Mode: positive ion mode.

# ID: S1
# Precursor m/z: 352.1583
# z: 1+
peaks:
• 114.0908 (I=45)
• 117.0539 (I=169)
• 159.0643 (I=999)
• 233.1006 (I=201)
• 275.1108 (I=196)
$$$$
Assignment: C14H26NO9+; most likely C14H22O9 as [M+NH4]+. No structure assigned. Eluted at 357 s.
Structure candidates for C14H22O9 [M+NH4]+, most likely first: 0.45 [2-acetyloxy-3-(2,3-diacetyloxypropoxy)propyl] acetate, CC(=O)OCC(COCC(COC(C)=O)OC(C)=O)OC(C)=O | 0.13 CC(=O)OCC(COC(C)=O)OC(COC(C)=O)COC(C)=O | 0.09 CC(=O)OCC(COC(C)=O)OCC(COC(C)=O)OC(C)=O | 0.33 other
Peak formulas, by exact mass: 117.0539: C5H9O3+ | 159.0643: C7H11O4+ | 233.1006: C10H17O6+ | 275.1108: C12H19O7+

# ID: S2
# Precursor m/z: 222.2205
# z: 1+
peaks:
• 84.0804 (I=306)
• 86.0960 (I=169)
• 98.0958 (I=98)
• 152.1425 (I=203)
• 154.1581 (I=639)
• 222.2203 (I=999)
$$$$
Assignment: Ion formula C15H28N+; adduct and structure open. Eluted at 341 s.
Structure candidates, most likely first: 0.13 CC(C)=CC[N+]1(CC=C(C)C)CCCCC1 as [M]+ (in silico) | 0.07 3-methyl-N,N-bis(3-methylbut-2-enyl)but-2-en-1-amine, CC(C)=CCN(CC=C(C)C)CC=C(C)C as [M+H]+ | 0.80 other
Peak formulas, by exact mass: 84.0804: C5H10N+ | 86.0960: C5H12N+ | 98.0958: C6H12N+ | 152.1425: C10H18N+ | 154.1581: C10H20N+ | 222.2203: precursor

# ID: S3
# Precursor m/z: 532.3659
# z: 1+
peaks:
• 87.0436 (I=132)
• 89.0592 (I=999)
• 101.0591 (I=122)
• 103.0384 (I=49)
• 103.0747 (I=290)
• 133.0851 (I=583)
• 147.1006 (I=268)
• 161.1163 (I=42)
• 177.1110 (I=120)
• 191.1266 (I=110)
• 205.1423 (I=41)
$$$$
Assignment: C24H54NO11+; most likely C24H50O11 as [M+NH4]+. No structure assigned. Class: Organooxygen compounds. Eluted at 329 s.
Structure candidates for C24H50O11 [M+NH4]+, most likely first: 0.11 COCCOCCOCCOCCOCCOCCOCCOCCOCCOCCOC(C)C | 0.89 other
Peak formulas, by exact mass: 87.0436: C4H7O2+ | 89.0592: C4H9O2+ | 101.0591: C5H9O2+ | 103.0384: C4H7O3+ | 103.0747: C5H11O2+ | 133.0851: C6H13O3+ | 147.1006: C7H15O3+ | 161.1163: C8H17O3+ | 177.1110: C8H17O4+ | 191.1266: C9H19O4+ | 205.1423: C10H21O4+

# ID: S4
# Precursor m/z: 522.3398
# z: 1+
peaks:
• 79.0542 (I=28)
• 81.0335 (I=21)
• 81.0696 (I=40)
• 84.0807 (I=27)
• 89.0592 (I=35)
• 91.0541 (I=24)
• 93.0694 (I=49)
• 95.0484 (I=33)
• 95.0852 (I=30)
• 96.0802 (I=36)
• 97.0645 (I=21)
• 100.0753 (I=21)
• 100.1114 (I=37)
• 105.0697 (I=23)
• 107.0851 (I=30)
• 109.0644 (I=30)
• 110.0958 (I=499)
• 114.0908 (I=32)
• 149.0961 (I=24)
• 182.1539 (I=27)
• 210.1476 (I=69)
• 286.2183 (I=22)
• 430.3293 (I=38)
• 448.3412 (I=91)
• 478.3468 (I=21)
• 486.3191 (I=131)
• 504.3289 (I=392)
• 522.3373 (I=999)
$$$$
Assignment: Ion formula C29H48NO7+; adduct and structure open. Eluted at 348 s.
Peak formulas, by exact mass: 79.0542: C6H7+ | 81.0335: C5H5O+ | 81.0696: C6H9+ | 84.0807: C5H10N+ | 91.0541: C7H7+ | 93.0694: C7H9+ | 95.0484: C6H7O+ | 95.0852: C7H11+ | 96.0802: C6H10N+ | 97.0645: C6H9O+ | 100.0753: C5H10NO+ | 100.1114: C6H14N+ | 105.0697: C8H9+ | 107.0851: C8H11+ | 109.0644: C7H9O+ | 110.0958: C7H12N+ | 114.0908: C6H12NO+ | 210.1476: C12H20NO2+ | 430.3293: C27H44NO3+ | 486.3191: C29H44NO5+ | 504.3289: C29H46NO6+ | 522.3373: precursor

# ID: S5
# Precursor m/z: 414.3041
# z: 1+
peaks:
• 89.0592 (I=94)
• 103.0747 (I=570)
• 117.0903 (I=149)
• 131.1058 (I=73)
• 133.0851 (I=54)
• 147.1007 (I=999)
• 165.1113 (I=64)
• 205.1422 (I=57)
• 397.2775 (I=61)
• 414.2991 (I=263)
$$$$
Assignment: C19H44NO8+; most likely C19H40O8 as [M+NH4]+. No structure assigned. Eluted at 356 s.
Peak formulas, by exact mass: 89.0592: C4H9O2+ | 103.0747: C5H11O2+ | 117.0903: C6H13O2+ | 131.1058: C7H15O2+ | 133.0851: C6H13O3+ | 147.1007: C7H15O3+ | 165.1113: C7H17O4+ | 205.1422: C10H21O4+ | 397.2775: C19H41O8+ | 414.2991: precursor

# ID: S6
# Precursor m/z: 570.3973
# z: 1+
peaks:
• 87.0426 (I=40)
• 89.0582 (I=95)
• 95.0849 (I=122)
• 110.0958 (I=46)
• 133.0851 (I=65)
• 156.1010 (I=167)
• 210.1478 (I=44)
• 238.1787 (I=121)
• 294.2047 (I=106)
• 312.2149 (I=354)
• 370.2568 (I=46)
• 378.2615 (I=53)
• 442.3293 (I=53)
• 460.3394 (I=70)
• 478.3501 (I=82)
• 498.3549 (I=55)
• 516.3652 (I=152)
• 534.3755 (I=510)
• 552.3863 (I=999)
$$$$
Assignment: C31H56NO8+; most likely C31H55NO8 as [M+H]+. No structure assigned. Eluted at 347 s.
Peak formulas, by exact mass: 87.0426: C4H7O2+ | 95.0849: C7H11+ | 110.0958: C7H12N+ | 156.1010: C8H14NO2+ | 210.1478: C12H20NO2+ | 238.1787: C14H24NO2+ | 294.2047: C17H28NO3+ | 312.2149: C17H30NO4+ | 370.2568: C20H36NO5+ | 378.2615: C22H36NO4+ | 442.3293: C28H44NO3+ | 460.3394: C28H46NO4+ | 478.3501: C28H48NO5+ | 498.3549: C31H48NO4+ | 516.3652: C31H50NO5+ | 534.3755: C31H52NO6+ | 552.3863: C31H54NO7+

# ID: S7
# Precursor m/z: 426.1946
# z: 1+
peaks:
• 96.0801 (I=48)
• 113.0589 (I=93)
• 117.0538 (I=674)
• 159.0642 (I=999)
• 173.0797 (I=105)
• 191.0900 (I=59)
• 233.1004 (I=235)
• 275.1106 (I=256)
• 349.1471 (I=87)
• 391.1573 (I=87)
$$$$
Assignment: C17H32NO11+; most likely C17H28O11 as [M+NH4]+. No structure assigned. Eluted at 333 s.
Peak formulas, by exact mass: 113.0589: C6H9O2+ | 117.0538: C5H9O3+ | 159.0642: C7H11O4+ | 173.0797: C8H13O4+ | 191.0900: C8H15O5+ | 233.1004: C10H17O6+ | 275.1106: C12H19O7+ | 349.1471: C15H25O9+ | 391.1573: C17H27O10+

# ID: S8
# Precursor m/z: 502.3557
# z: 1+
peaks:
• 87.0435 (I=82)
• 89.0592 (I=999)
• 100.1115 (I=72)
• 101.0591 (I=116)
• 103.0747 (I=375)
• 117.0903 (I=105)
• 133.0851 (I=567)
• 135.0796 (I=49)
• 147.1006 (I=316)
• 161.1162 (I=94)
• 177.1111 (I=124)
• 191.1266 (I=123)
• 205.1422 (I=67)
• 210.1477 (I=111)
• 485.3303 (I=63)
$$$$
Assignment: C23H52NO10+; most likely C23H48O10 as [M+NH4]+. No structure assigned. Class: Organooxygen compounds. Eluted at 355 s.
Peak formulas, by exact mass: 87.0435: C4H7O2+ | 89.0592: C4H9O2+ | 101.0591: C5H9O2+ | 103.0747: C5H11O2+ | 117.0903: C6H13O2+ | 133.0851: C6H13O3+ | 135.0796: C9H11O+ | 147.1006: C7H15O3+ | 161.1162: C8H17O3+ | 177.1111: C8H17O4+ | 191.1266: C9H19O4+ | 205.1422: C10H21O4+ | 210.1477: C12H20NO2+ | 485.3303: C23H49O10+

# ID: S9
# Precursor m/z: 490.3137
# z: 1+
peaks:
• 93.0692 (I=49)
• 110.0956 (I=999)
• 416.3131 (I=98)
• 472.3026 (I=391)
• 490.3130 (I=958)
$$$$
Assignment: Ion formula C28H44NO6+; adduct and structure open. Eluted at 353 s.
Peak formulas, by exact mass: 93.0692: C7H9+ | 110.0956: C7H12N+ | 416.3131: C26H42NO3+ | 472.3026: C28H42NO5+ | 490.3130: precursor

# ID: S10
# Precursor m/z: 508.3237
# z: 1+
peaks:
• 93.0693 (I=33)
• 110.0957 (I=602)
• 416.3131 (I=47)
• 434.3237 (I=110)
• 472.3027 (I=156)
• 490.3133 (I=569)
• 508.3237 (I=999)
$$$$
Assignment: Ion formula C28H46NO7+; adduct and structure open. Eluted at 327 s.
Peak formulas, by exact mass: 93.0693: C7H9+ | 110.0957: C7H12N+ | 416.3131: C26H42NO3+ | 434.3237: C26H44NO4+ | 472.3027: C28H42NO5+ | 490.3133: C28H44NO6+ | 508.3237: precursor

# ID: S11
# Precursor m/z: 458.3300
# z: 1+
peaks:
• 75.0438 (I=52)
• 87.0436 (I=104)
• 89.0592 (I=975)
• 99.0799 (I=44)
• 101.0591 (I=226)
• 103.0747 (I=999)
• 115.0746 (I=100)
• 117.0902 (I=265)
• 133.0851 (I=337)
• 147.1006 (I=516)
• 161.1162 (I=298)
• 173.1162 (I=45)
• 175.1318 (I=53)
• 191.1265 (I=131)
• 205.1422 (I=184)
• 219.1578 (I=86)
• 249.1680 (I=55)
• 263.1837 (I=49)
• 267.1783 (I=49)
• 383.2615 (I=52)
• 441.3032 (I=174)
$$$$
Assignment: C21H48NO9+; most likely C21H44O9 as [M+NH4]+. No structure assigned. Class: Organooxygen compounds. Eluted at 338 s.
Peak formulas, by exact mass: 75.0438: C3H7O2+ | 87.0436: C4H7O2+ | 89.0592: C4H9O2+ | 99.0799: C6H11O+ | 101.0591: C5H9O2+ | 103.0747: C5H11O2+ | 115.0746: C6H11O2+ | 117.0902: C6H13O2+ | 133.0851: C6H13O3+ | 147.1006: C7H15O3+ | 161.1162: C8H17O3+ | 173.1162: C9H17O3+ | 175.1318: C9H19O3+ | 191.1265: C9H19O4+ | 205.1422: C10H21O4+ | 219.1578: C11H23O4+ | 249.1680: C12H25O5+ | 267.1783: C12H27O6+ | 383.2615: C18H39O8+ | 441.3032: C21H45O9+

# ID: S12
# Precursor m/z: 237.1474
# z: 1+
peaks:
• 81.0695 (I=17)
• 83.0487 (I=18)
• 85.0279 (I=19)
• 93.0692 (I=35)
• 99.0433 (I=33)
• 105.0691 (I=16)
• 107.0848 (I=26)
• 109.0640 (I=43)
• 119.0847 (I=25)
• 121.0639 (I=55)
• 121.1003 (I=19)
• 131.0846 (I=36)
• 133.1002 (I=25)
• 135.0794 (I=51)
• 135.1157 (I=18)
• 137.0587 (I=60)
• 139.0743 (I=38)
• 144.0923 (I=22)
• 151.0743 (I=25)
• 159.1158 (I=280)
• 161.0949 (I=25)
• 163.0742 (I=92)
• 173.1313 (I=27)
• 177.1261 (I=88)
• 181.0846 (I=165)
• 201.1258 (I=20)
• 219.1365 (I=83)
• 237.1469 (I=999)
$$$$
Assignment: Ion formula C14H21O3+; adduct and structure open. Eluted at 351 s.
Peak formulas, by exact mass: 81.0695: C6H9+ | 83.0487: C5H7O+ | 85.0279: C4H5O2+ | 93.0692: C7H9+ | 99.0433: C5H7O2+ | 105.0691: C8H9+ | 107.0848: C8H11+ | 109.0640: C7H9O+ | 119.0847: C9H11+ | 121.0639: C8H9O+ | 121.1003: C9H13+ | 131.0846: C10H11+ | 133.1002: C10H13+ | 135.0794: C9H11O+ | 135.1157: C10H15+ | 137.0587: C8H9O2+ | 139.0743: C8H11O2+ | 151.0743: C9H11O2+ | 159.1158: C12H15+ | 161.0949: C11H13O+ | 163.0742: C10H11O2+ | 173.1313: C13H17+ | 177.1261: C12H17O+ | 181.0846: C10H13O3+ | 201.1258: C14H17O+ | 219.1365: C14H19O2+ | 237.1469: precursor

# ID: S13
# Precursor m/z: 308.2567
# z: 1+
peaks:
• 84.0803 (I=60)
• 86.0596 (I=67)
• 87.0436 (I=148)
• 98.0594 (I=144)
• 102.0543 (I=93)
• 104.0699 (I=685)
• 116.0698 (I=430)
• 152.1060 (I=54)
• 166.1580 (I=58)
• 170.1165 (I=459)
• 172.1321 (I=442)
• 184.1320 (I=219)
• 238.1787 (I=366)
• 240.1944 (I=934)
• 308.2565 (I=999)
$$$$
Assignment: Ion formula C19H34NO2+; adduct and structure open. Eluted at 344 s.
Peak formulas, by exact mass: 84.0803: C5H10N+ | 86.0596: C4H8NO+ | 87.0436: C4H7O2+ | 98.0594: C5H8NO+ | 102.0543: C4H8NO2+ | 104.0699: C4H10NO2+ | 116.0698: C5H10NO2+ | 152.1060: C9H14NO+ | 166.1580: C11H20N+ | 170.1165: C9H16NO2+ | 172.1321: C9H18NO2+ | 184.1320: C10H18NO2+ | 238.1787: C14H24NO2+ | 240.1944: C14H26NO2+ | 308.2565: precursor

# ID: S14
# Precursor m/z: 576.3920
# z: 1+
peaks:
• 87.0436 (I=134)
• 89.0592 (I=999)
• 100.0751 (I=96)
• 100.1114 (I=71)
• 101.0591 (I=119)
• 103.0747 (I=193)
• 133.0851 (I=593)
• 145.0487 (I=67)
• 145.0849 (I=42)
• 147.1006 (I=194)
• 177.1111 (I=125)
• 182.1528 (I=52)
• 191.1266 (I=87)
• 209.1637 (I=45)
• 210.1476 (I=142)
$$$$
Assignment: C26H58NO12+; most likely C26H54O12 as [M+NH4]+. No structure assigned. Eluted at 336 s.
Structure candidates for C26H54O12 [M+NH4]+, most likely first: 0.16 COCCOCCOCCOCCOCCOCCOCCOCCOCCOCCOCCOC(C)C | 0.08 CCCCOCCOCCOCCOCCOCCOCCOCCOCCOCCOCCOCCO | 0.76 other
Peak formulas, by exact mass: 87.0436: C4H7O2+ | 89.0592: C4H9O2+ | 101.0591: C5H9O2+ | 103.0747: C5H11O2+ | 133.0851: C6H13O3+ | 145.0487: C6H9O4+ | 145.0849: C7H13O3+ | 147.1006: C7H15O3+ | 177.1111: C8H17O4+ | 182.1528: C11H20NO+ | 191.1266: C9H19O4+ | 210.1476: C12H20NO2+

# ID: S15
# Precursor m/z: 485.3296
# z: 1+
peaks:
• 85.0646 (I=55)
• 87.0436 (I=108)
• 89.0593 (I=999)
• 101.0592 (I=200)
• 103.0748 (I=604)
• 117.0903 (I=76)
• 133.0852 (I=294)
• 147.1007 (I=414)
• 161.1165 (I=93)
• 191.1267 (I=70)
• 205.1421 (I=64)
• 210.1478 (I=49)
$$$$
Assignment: Ion formula C23H49O10+; adduct and structure open. Eluted at 348 s.
Peak formulas, by exact mass: 85.0646: C5H9O+ | 87.0436: C4H7O2+ | 89.0593: C4H9O2+ | 101.0592: C5H9O2+ | 103.0748: C5H11O2+ | 117.0903: C6H13O2+ | 133.0852: C6H13O3+ | 147.1007: C7H15O3+ | 161.1165: C8H17O3+ | 191.1267: C9H19O4+ | 205.1421: C10H21O4+

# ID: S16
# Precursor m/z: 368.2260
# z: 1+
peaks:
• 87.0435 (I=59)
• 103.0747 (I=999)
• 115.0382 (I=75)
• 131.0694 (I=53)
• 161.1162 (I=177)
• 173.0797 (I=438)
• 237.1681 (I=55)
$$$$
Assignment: C16H34NO8+; most likely C16H30O8 as [M+NH4]+. No structure assigned. Eluted at 345 s.
Peak formulas, by exact mass: 87.0435: C4H7O2+ | 103.0747: C5H11O2+ | 115.0382: C5H7O3+ | 131.0694: C6H11O3+ | 161.1162: C8H17O3+ | 173.0797: C8H13O4+ | 237.1681: C11H25O5+

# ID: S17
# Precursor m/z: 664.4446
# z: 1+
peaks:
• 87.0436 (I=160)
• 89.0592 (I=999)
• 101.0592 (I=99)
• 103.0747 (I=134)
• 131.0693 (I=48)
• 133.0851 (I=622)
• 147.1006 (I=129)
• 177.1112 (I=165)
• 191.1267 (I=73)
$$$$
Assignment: C30H66NO14+; most likely C30H62O14 as [M+NH4]+. No structure assigned. Eluted at 350 s.
Peak formulas, by exact mass: 87.0436: C4H7O2+ | 89.0592: C4H9O2+ | 101.0592: C5H9O2+ | 103.0747: C5H11O2+ | 131.0693: C6H11O3+ | 133.0851: C6H13O3+ | 147.1006: C7H15O3+ | 177.1112: C8H17O4+ | 191.1267: C9H19O4+

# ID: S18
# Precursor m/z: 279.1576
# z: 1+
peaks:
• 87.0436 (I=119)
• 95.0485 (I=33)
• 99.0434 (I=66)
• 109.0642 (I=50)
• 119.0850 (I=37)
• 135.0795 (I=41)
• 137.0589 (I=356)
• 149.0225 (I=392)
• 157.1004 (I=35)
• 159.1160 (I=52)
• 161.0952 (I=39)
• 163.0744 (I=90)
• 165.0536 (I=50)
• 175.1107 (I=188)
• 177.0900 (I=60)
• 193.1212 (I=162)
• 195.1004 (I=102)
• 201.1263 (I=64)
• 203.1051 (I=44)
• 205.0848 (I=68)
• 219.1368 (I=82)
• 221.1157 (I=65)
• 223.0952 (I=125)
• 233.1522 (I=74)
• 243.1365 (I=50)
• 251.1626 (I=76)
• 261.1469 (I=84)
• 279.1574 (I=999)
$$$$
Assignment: Ion formula C16H23O4+; adduct and structure open. Eluted at 338 s.
Peak formulas, by exact mass: 87.0436: C4H7O2+ | 95.0485: C6H7O+ | 99.0434: C5H7O2+ | 109.0642: C7H9O+ | 119.0850: C9H11+ | 135.0795: C9H11O+ | 137.0589: C8H9O2+ | 149.0225: C8H5O3+ | 157.1004: C12H13+ | 159.1160: C12H15+ | 161.0952: C11H13O+ | 163.0744: C10H11O2+ | 165.0536: C9H9O3+ | 175.1107: C12H15O+ | 177.0900: C11H13O2+ | 193.1212: C12H17O2+ | 195.1004: C11H15O3+ | 201.1263: C14H17O+ | 203.1051: C13H15O2+ | 205.0848: C12H13O3+ | 219.1368: C14H19O2+ | 221.1157: C13H17O3+ | 223.0952: C12H15O4+ | 233.1522: C15H21O2+ | 243.1365: C16H19O2+ | 251.1626: C15H23O3+ | 261.1469: C16H21O3+ | 279.1574: precursor

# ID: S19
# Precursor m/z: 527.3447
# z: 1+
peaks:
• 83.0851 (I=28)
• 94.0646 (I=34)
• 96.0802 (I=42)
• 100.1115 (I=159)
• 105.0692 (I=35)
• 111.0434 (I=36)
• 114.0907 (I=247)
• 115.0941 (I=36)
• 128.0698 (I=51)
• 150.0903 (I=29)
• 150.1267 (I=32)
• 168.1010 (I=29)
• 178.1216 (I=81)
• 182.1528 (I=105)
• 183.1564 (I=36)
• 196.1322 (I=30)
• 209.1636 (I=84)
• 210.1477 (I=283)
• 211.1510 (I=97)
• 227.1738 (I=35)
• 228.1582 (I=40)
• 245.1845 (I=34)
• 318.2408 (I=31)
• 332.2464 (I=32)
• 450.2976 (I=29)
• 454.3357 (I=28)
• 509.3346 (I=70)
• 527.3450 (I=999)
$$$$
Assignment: Tentative composition C31H47N2O5+. Eluted at 355 s.
Peak formulas, by exact mass: 83.0851: C6H11+ | 94.0646: C6H8N+ | 96.0802: C6H10N+ | 100.1115: C6H14N+ | 105.0692: C8H9+ | 111.0434: C6H7O2+ | 114.0907: C6H12NO+ | 128.0698: C6H10NO2+ | 150.0903: C9H12NO+ | 150.1267: C10H16N+ | 168.1010: C9H14NO2+ | 178.1216: C11H16NO+ | 182.1528: C11H20NO+ | 196.1322: C11H18NO2+ | 209.1636: C12H21N2O+ | 210.1477: C12H20NO2+ | 227.1738: C12H23N2O2+ | 228.1582: C12H22NO3+ | 245.1845: C12H25N2O3+ | 318.2408: C20H32NO2+ | 450.2976: C29H40NO3+ | 509.3346: C31H45N2O4+ | 527.3450: precursor

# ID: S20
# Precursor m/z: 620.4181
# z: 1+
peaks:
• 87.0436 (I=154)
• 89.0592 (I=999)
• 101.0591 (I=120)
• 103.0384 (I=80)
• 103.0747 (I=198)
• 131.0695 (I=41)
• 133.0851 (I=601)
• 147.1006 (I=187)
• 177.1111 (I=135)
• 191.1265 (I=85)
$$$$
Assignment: C28H62NO13+; most likely C28H58O13 as [M+NH4]+. No structure assigned. Class: Organooxygen compounds. Eluted at 341 s.
Peak formulas, by exact mass: 87.0436: C4H7O2+ | 89.0592: C4H9O2+ | 101.0591: C5H9O2+ | 103.0384: C4H7O3+ | 103.0747: C5H11O2+ | 131.0695: C6H11O3+ | 133.0851: C6H13O3+ | 147.1006: C7H15O3+ | 177.1111: C8H17O4+ | 191.1265: C9H19O4+

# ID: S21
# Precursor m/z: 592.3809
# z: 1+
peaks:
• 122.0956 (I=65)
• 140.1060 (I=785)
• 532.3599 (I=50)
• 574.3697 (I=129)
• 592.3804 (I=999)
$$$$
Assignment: Ion formula C33H54NO8+; adduct and structure open. Eluted at 356 s.
Peak formulas, by exact mass: 122.0956: C8H12N+ | 140.1060: C8H14NO+ | 532.3599: C31H50NO6+ | 574.3697: C33H52NO7+ | 592.3804: precursor

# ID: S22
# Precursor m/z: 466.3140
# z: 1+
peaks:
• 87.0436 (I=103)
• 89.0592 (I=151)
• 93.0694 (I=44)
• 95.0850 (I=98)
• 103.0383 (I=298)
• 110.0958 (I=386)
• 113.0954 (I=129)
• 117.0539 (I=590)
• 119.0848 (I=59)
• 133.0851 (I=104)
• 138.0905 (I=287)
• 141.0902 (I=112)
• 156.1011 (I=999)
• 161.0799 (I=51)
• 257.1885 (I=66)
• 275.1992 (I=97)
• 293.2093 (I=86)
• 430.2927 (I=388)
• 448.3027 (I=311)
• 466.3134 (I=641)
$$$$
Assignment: Ion formula C26H44NO6+; adduct and structure open. Eluted at 348 s.
Peak formulas, by exact mass: 87.0436: C4H7O2+ | 93.0694: C7H9+ | 95.0850: C7H11+ | 103.0383: C4H7O3+ | 110.0958: C7H12N+ | 113.0954: C7H13O+ | 117.0539: C5H9O3+ | 119.0848: C9H11+ | 138.0905: C8H12NO+ | 141.0902: C8H13O2+ | 156.1011: C8H14NO2+ | 161.0799: C7H13O4+ | 257.1885: C18H25O+ | 275.1992: C18H27O2+ | 293.2093: C18H29O3+ | 430.2927: C26H40NO4+ | 448.3027: C26H42NO5+ | 466.3134: precursor

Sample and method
Source given for the study: environmental samples
Acquired on: Q Exactive
Preparation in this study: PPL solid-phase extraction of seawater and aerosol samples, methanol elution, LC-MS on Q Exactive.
Sample metadata: time: bloom 2B; extract: PPL solid-phase extraction, methanol elution
Study: IIN - MART2018 Sea Spray Aerosol
